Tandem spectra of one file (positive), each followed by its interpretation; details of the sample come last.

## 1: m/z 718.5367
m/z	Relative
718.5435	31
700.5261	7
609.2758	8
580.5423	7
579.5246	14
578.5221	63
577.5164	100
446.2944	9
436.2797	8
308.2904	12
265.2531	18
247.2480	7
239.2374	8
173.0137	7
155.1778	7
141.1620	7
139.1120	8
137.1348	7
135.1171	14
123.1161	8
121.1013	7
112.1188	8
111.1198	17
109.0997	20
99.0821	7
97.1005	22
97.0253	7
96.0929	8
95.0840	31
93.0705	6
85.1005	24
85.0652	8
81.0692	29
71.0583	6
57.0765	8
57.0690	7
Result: PE 34:1, C39H76NO8P, [M+H]+; phosphatidylethanolamine by its class-specific fragments. Elutes at 24.7 min.
Annotated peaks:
57.0690 C4H9+
81.0692 C6H9+
85.0652 C5H9O+
85.1005 C6H13+
93.0705 C7H9+
97.1005 C7H13+
109.0997 C8H13+
121.1013 C9H13+
123.1161 C9H15+
135.1171 C10H15+
139.1120 C9H15O+
155.1778 C11H23+
239.2374 C16H31O+
265.2531 C18H33O+
436.2797 C21H43NO6P+
577.5164 C37H69O4+ (C2H8NO4P lost)
578.5221 C33H73NO4P+ (C6H4O4 lost)
700.5261 C39H75NO7P+ (H2O lost)
718.5435 C39H77NO8P+ (precursor)

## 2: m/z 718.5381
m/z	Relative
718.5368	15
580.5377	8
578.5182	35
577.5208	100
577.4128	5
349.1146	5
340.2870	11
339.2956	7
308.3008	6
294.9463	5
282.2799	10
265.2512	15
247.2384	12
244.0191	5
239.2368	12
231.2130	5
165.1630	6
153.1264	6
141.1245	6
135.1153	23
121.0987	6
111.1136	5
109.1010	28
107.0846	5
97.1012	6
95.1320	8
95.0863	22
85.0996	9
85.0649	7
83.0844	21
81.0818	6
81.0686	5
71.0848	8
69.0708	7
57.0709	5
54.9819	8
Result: Fragments are those of a phosphatidylethanolamine. Mass fits PE 34:1, C39H76NO8P, as [M+H]+. Elutes at 24.9 min.
Annotated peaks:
57.0709 C4H9+
69.0708 C5H9+
71.0848 C5H11+
81.0686 C6H9+
83.0844 C6H11+
85.0649 C5H9O+
95.0863 C7H11+
97.1012 C7H13+
107.0846 C8H11+
109.1010 C8H13+
135.1153 C10H15+
153.1264 C10H17O+
165.1630 C12H21+
239.2368 C16H31O+
244.0191 C5H11NO8P+
265.2512 C18H33O+
282.2799 C18H36NO+
577.5208 C37H69O4+ (C2H8NO4P lost)
718.5368 C39H77NO8P+ (precursor)

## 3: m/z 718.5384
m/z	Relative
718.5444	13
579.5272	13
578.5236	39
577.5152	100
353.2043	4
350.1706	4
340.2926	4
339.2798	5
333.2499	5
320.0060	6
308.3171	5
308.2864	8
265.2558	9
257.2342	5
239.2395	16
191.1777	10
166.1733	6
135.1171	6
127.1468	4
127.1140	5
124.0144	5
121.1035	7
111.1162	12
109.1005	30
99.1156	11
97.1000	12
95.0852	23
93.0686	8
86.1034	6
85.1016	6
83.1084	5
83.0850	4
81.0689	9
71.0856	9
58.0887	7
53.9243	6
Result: phosphatidylethanolamine; PE 34:1; C39H76NO8P; [M+H]+. Elutes at 24.9 min.
Annotated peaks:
71.0856 C5H11+
81.0689 C6H9+
83.0850 C6H11+
85.1016 C6H13+
93.0686 C7H9+
95.0852 C7H11+
97.1000 C7H13+
99.1156 C7H15+
109.1005 C8H13+
111.1162 C8H15+
124.0144 C2H7NO3P+
127.1468 C9H19+
135.1171 C10H15+
191.1777 C14H23+
350.1706 C15H29NO6P+
577.5152 C37H69O4+ (C2H8NO4P lost)
578.5236 C33H73NO4P+ (C6H4O4 lost)
718.5444 C39H77NO8P+ (precursor)

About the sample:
Source: Nepenthes x ventrata
Mass spectrometer: Bruker Daltonics maXis series
Material: pitcher tissue
Method: concentrated injection, positive mode
Time: 72 h
Extract: polar (methanol buffer)
Treatment: untreated (no prey)
Dataset: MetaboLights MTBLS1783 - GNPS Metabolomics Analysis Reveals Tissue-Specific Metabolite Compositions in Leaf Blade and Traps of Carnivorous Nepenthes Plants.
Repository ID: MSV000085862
